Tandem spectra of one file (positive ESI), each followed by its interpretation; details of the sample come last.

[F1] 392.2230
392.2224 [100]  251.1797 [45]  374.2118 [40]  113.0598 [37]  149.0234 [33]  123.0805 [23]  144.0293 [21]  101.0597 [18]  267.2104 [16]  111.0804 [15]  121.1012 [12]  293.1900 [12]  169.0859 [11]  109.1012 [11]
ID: The ion is best explained as C25H30NO3+. Elutes at 385 s.
Peaks:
  101.0597 C5H9O2+
  109.1012 C8H13+
  111.0804 C7H11O+
  113.0598 C6H9O2+
  121.1012 C9H13+
  123.0805 C8H11O+
  149.0234 C8H5O3+
  169.0859 C9H13O3+
  251.1797 C19H23+
  267.2104 C20H27+
  293.1900 C21H25O+
  374.2118 C25H28NO2+
  392.2224 precursor

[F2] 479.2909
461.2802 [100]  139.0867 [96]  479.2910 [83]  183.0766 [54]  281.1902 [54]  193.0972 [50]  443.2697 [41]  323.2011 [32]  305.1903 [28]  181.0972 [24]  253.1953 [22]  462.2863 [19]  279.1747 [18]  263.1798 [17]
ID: Ion formula C29H39N2O4+; adduct and structure open. Elutes at 402 s.
Peaks:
  139.0867 C7H11N2O+
  181.0972 C9H13N2O2+
  183.0766 C8H11N2O3+
  193.0972 C10H13N2O2+
  253.1953 C19H25+
  263.1798 C20H23+
  279.1747 C20H23O+
  281.1902 C20H25O+
  305.1903 C22H25O+
  323.2011 C22H27O2+
  443.2697 C29H35N2O2+
  461.2802 C29H37N2O3+
  479.2910 precursor

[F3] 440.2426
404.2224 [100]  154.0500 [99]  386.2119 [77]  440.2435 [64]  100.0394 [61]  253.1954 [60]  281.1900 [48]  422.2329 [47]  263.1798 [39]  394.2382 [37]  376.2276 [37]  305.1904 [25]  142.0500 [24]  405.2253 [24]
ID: Tentative composition C26H34NO5+. Elutes at 376 s.
Peaks:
  100.0394 C4H6NO2+
  142.0500 C6H8NO3+
  154.0500 C7H8NO3+
  253.1954 C19H25+
  263.1798 C20H23+
  281.1900 C20H25O+
  305.1904 C22H25O+
  376.2276 C25H30NO2+
  386.2119 C26H28NO2+
  394.2382 C25H32NO3+
  404.2224 C26H30NO3+
  422.2329 C26H32NO4+
  440.2435 precursor

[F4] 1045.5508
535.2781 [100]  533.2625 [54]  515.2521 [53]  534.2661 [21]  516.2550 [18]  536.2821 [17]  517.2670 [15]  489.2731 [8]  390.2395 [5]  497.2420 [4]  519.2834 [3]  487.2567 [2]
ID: No confident match or formula. Elutes at 398 s.

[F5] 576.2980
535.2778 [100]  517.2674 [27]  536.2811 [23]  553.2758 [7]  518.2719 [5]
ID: Not annotated. Elutes at 378 s.

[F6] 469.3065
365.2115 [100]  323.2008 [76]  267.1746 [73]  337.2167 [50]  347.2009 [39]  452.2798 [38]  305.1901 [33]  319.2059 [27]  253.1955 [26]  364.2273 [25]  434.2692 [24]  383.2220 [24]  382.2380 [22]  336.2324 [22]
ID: Precursor ion composition C28H41N2O4+; no structure assigned. Elutes at 434 s.
Peaks:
  253.1955 C19H25+
  267.1746 C19H23O+
  305.1901 C22H25O+
  319.2059 C23H27O+
  323.2008 C22H27O2+
  336.2324 C23H30NO+
  337.2167 C23H29O2+
  364.2273 C24H30NO2+
  365.2115 C24H29O3+
  382.2380 C24H32NO3+
  383.2220 C24H31O4+
  434.2692 C28H36NO3+
  452.2798 C28H38NO4+

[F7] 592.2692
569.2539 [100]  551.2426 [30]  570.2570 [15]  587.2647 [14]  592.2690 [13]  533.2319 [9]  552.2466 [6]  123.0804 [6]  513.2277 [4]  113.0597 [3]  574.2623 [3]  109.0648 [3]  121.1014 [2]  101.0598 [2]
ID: No annotation. Elutes at 378 s.

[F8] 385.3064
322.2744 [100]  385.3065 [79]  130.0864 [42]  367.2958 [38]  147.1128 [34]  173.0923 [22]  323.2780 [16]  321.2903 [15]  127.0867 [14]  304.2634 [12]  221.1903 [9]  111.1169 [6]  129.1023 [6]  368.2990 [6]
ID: C21H41N2O4+; most likely C21H40N2O4 as [M+H]+. No structure assigned. Elutes at 373 s.
Peaks:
  111.1169 C8H15+
  127.0867 C6H11N2O+
  129.1023 C6H13N2O+
  130.0864 C6H12NO2+
  147.1128 C6H15N2O2+
  173.0923 C7H13N2O3+
  221.1903 C15H25O+
  304.2634 C20H34NO+
  321.2903 C20H37N2O+
  322.2744 C20H36NO2+
  367.2958 C21H39N2O3+
  385.3065 precursor

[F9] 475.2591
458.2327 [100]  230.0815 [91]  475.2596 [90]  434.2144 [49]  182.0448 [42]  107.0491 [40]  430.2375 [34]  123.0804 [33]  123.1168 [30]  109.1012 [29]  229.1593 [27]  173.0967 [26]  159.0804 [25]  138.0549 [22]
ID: Ion formula C29H35N2O4+; adduct and structure open. Elutes at 407 s.
Peaks:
  107.0491 C7H7O+
  109.1012 C8H13+
  123.0804 C8H11O+
  123.1168 C9H15+
  138.0549 C7H8NO2+
  159.0804 C11H11O+
  173.0967 C12H13O+
  182.0448 C8H8NO4+
  229.1593 C16H21O+
  230.0815 C13H12NO3+
  430.2375 C28H32NO3+
  458.2327 C29H32NO4+
  475.2596 precursor

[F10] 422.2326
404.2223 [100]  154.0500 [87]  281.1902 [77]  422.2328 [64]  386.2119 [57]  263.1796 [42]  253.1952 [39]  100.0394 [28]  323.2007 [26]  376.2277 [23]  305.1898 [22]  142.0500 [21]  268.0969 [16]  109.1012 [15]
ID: Ion formula C26H32NO4+; adduct and structure open. Elutes at 381 s.
Peaks:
  100.0394 C4H6NO2+
  109.1012 C8H13+
  142.0500 C6H8NO3+
  154.0500 C7H8NO3+
  253.1952 C19H25+
  263.1796 C20H23+
  268.0969 C16H14NO3+
  281.1902 C20H25O+
  305.1898 C22H25O+
  323.2007 C22H27O2+
  376.2277 C25H30NO2+
  386.2119 C26H28NO2+
  404.2223 C26H30NO3+
  422.2328 precursor

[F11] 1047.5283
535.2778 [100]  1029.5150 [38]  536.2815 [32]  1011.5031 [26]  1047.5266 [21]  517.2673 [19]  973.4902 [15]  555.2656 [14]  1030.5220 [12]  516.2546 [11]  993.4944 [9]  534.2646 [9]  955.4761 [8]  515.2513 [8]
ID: No annotation. Elutes at 417 s.

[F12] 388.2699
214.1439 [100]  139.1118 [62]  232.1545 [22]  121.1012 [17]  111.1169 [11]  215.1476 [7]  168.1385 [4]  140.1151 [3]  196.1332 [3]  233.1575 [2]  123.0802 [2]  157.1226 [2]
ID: C20H38NO6+; most likely C20H37NO6 as [M+H]+. No structure assigned. Elutes at 414 s.
Peaks:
  111.1169 C8H15+
  121.1012 C9H13+
  139.1118 C9H15O+
  168.1385 C10H18NO+
  214.1439 C11H20NO3+
  232.1545 C11H22NO4+

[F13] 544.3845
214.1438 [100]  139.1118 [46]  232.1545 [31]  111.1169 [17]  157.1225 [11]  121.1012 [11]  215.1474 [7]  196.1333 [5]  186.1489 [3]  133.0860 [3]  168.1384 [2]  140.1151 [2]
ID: Ion formula C29H54NO8+; adduct and structure open. Elutes at 482 s.
Peaks:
  111.1169 C8H15+
  121.1012 C9H13+
  139.1118 C9H15O+
  157.1225 C9H17O2+
  196.1333 C11H18NO2+
  214.1438 C11H20NO3+
  232.1545 C11H22NO4+

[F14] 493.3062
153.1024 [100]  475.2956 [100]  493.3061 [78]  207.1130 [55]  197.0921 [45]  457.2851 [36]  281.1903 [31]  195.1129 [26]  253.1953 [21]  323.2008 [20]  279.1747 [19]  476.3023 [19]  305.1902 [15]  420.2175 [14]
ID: Ion formula C30H41N2O4+; adduct and structure open. Elutes at 423 s.
Peaks:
  153.1024 C8H13N2O+
  195.1129 C10H15N2O2+
  197.0921 C9H13N2O3+
  207.1130 C11H15N2O2+
  253.1953 C19H25+
  279.1747 C20H23O+
  281.1903 C20H25O+
  305.1902 C22H25O+
  323.2008 C22H27O2+
  420.2175 C26H30NO4+
  457.2851 C30H37N2O2+
  475.2956 C30H39N2O3+
  476.3023 C30H40N2O3+•
  493.3061 precursor

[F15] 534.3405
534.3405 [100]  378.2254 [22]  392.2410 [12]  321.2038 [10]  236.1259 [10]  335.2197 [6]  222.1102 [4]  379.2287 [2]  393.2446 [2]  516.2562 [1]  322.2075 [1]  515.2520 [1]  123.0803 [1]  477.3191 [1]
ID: C28H49NNaO7+; most likely C28H49NO7 as [M+Na]+. No structure assigned. Elutes at 498 s.
Peaks:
  222.1102 C10H17NNaO3+
  236.1259 C11H19NNaO3+
  321.2038 C17H30NaO4+
  335.2197 C18H32NaO4+
  378.2254 C19H33NNaO5+
  392.2410 C20H35NNaO5+
  534.3405 precursor

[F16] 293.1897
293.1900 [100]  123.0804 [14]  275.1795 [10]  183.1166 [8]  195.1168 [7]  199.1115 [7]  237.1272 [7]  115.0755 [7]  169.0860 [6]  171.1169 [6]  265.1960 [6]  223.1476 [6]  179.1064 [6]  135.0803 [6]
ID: Tentative composition C21H25O+. Elutes at 327 s.
Peaks:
  123.0804 C8H11O+
  135.0803 C9H11O+
  171.1169 C13H15+
  183.1166 C14H15+
  195.1168 C15H15+
  199.1115 C14H15O+
  223.1476 C17H19+
  237.1272 C17H17O+
  265.1960 C20H25+
  275.1795 C21H23+
  293.1900 precursor

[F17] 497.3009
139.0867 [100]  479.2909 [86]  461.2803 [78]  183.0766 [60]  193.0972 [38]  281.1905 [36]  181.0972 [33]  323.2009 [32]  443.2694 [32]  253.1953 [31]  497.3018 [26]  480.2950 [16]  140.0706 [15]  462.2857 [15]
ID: Level 3: related to the [M+H]+ ion of a known compound, CCC1C(C)CC2C3CC4=CCC(=O)c5c(O)[nH]c(c5O)CCCNC(=O)C=CCC4C3C3OC3C12, with +H2 (+2.0157 Da). That gives C29H40N2O5 ([M+H]+). The scaffold is a hypothesis. Elutes at 426 s.
Peaks:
  139.0867 C7H11N2O+
  140.0706 C7H10NO2+
  181.0972 C9H13N2O2+
  183.0766 C8H11N2O3+
  193.0972 C10H13N2O2+
  253.1953 C19H25+
  281.1905 C20H25O+
  323.2009 C22H27O2+
  443.2694 C29H35N2O2+
  461.2803 C29H37N2O3+
  479.2909 C29H39N2O4+
  497.3018 precursor

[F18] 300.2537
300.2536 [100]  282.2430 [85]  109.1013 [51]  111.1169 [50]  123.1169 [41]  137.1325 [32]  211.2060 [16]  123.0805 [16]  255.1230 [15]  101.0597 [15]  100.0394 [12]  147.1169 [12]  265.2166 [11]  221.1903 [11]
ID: C17H34NO3+; most likely C17H33NO3 as [M+H]+. No structure assigned. Elutes at 444 s.
Peaks:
  100.0394 C4H6NO2+
  101.0597 C5H9O2+
  109.1013 C8H13+
  111.1169 C8H15+
  123.0805 C8H11O+
  123.1169 C9H15+
  137.1325 C10H17+
  147.1169 C11H15+
  211.2060 C14H27O+
  221.1903 C15H25O+
  265.2166 C17H29O2+
  282.2430 C17H32NO2+
  300.2536 precursor

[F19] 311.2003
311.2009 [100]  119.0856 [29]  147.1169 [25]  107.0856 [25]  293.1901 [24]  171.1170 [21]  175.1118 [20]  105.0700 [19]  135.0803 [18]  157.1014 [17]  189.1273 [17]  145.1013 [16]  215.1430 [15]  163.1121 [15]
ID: Ion formula C21H27O2+; adduct and structure open. Elutes at 327 s.
Peaks:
  105.0700 C8H9+
  107.0856 C8H11+
  119.0856 C9H11+
  135.0803 C9H11O+
  145.1013 C11H13+
  147.1169 C11H15+
  157.1014 C12H13+
  163.1121 C11H15O+
  171.1170 C13H15+
  175.1118 C12H15O+
  189.1273 C13H17O+
  215.1430 C15H19O+
  293.1901 C21H25O+
  311.2009 precursor

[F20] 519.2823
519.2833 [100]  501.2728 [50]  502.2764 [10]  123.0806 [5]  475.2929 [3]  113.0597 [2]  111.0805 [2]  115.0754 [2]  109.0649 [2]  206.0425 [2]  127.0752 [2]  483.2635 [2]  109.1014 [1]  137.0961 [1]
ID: C29H40N2NaO5+; most likely C29H40N2O5 as [M+Na]+. No structure assigned. Elutes at 403 s.
Peaks:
  109.0649 C7H9O+
  111.0805 C7H11O+
  113.0597 C6H9O2+
  115.0754 C6H11O2+
  123.0806 C8H11O+
  475.2929 C28H40N2NaO3+
  501.2728 C29H38N2NaO4+
  519.2833 precursor

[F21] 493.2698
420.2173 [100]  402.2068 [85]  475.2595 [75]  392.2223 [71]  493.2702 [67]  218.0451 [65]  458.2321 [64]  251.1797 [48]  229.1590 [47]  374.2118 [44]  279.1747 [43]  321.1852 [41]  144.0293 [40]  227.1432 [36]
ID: Ion formula C29H37N2O5+; adduct and structure open. Elutes at 394 s.
Peaks:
  144.0293 C5H6NO4+
  218.0451 C11H8NO4+
  227.1432 C16H19O+
  229.1590 C16H21O+
  251.1797 C19H23+
  279.1747 C20H23O+
  321.1852 C22H25O2+
  374.2118 C25H28NO2+
  392.2223 C25H30NO3+
  402.2068 C26H28NO3+
  420.2173 C26H30NO4+
  458.2321 C29H32NO4+
  475.2595 C29H35N2O4+
  493.2702 precursor

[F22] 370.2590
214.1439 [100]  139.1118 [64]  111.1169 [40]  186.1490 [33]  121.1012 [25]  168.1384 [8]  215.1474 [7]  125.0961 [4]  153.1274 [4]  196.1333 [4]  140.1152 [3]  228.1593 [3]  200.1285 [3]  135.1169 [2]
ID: Ion formula C20H36NO5+; adduct and structure open. Elutes at 459 s.
Peaks:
  111.1169 C8H15+
  121.1012 C9H13+
  139.1118 C9H15O+
  168.1384 C10H18NO+
  186.1490 C10H20NO2+
  214.1439 C11H20NO3+

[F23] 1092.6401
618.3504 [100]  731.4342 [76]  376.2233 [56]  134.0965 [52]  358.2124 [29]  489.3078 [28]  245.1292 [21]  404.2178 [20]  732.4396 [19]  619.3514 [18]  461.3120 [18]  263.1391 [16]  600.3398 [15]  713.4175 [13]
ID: Not annotated. Elutes at 326 s.

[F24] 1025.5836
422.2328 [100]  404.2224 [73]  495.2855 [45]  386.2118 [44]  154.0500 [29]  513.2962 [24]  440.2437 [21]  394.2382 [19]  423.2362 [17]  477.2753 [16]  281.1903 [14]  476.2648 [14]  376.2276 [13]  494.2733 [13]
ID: Ion formula C58H81N4O12+; adduct and structure open. Elutes at 383 s.
Peaks:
  154.0500 C7H8NO3+
  281.1903 C20H25O+
  376.2276 C25H30NO2+
  386.2118 C26H28NO2+
  394.2382 C25H32NO3+
  404.2224 C26H30NO3+
  422.2328 C26H32NO4+
  440.2437 C26H34NO5+
  476.2648 C26H38NO7+
  495.2855 C29H39N2O5+
  513.2962 C29H41N2O6+

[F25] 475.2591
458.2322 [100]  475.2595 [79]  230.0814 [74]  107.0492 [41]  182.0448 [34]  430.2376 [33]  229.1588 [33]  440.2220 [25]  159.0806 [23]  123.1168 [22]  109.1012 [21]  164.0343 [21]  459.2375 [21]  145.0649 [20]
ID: Ion formula C29H35N2O4+; adduct and structure open. Elutes at 384 s.
Peaks:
  107.0492 C7H7O+
  109.1012 C8H13+
  123.1168 C9H15+
  145.0649 C10H9O+
  159.0806 C11H11O+
  164.0343 C8H6NO3+
  182.0448 C8H8NO4+
  229.1588 C16H21O+
  230.0814 C13H12NO3+
  430.2376 C28H32NO3+
  440.2220 C29H30NO3+
  458.2322 C29H32NO4+
  475.2595 precursor

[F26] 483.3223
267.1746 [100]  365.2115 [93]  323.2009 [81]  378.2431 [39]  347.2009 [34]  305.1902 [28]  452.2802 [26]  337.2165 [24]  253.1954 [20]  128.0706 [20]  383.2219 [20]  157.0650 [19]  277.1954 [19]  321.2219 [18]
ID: The ion is best explained as C29H43N2O4+. Elutes at 437 s.
Peaks:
  128.0706 C6H10NO2+
  157.0650 C11H9O+
  253.1954 C19H25+
  267.1746 C19H23O+
  277.1954 C21H25+
  305.1902 C22H25O+
  321.2219 C23H29O+
  323.2009 C22H27O2+
  337.2165 C23H29O2+
  365.2115 C24H29O3+
  378.2431 C25H32NO2+
  383.2219 C24H31O4+
  452.2802 C28H38NO4+

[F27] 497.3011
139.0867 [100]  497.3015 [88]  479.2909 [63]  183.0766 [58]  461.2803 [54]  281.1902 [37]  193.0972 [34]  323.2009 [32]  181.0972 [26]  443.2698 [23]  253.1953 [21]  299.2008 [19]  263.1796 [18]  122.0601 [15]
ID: C29H41N2O5+; most likely C29H40N2O5 as [M+H]+. No structure assigned. Elutes at 397 s.
Peaks:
  122.0601 C7H8NO+
  139.0867 C7H11N2O+
  181.0972 C9H13N2O2+
  183.0766 C8H11N2O3+
  193.0972 C10H13N2O2+
  253.1953 C19H25+
  263.1796 C20H23+
  281.1902 C20H25O+
  299.2008 C20H27O2+
  323.2009 C22H27O2+
  443.2698 C29H35N2O2+
  461.2803 C29H37N2O3+
  479.2909 C29H39N2O4+
  497.3015 precursor

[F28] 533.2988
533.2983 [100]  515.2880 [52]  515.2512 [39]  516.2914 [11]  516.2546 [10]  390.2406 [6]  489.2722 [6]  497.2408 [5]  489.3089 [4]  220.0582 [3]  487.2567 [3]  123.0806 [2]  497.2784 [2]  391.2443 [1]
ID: C30H42N2NaO5+; most likely C30H42N2O5 as [M+Na]+. No structure assigned. This ion alone may not settle the call. Elutes at 422 s.
Peaks:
  123.0806 C8H11O+
  220.0582 C9H11NNaO4+
  390.2406 C24H33NNaO2+
  487.2567 C28H36N2NaO4+
  489.2722 C28H38N2NaO4+
  489.3089 C29H42N2NaO3+
  515.2880 C30H40N2NaO4+
  533.2983 precursor

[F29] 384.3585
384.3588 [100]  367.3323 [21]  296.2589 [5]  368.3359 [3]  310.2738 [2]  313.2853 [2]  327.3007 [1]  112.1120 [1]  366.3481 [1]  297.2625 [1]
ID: C22H46N3O2+; most likely C22H45N3O2 as [M+H]+. No structure assigned. Elutes at 321 s.
Peaks:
  296.2589 C18H34NO2+
  310.2738 C19H36NO2+
  313.2853 C18H37N2O2+
  327.3007 C19H39N2O2+
  367.3323 C22H43N2O2+
  384.3588 precursor

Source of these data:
Organism or sample type: Mitsuaria sp. BK045
Acquired on: Q Exactive
Medium: R2A
Extract: methanol-water (1:1)
Material: culture supernatant
Method: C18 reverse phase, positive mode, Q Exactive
Strain: Mitsuaria sp. BK045
Title: Populus trees 153 microbial isolates
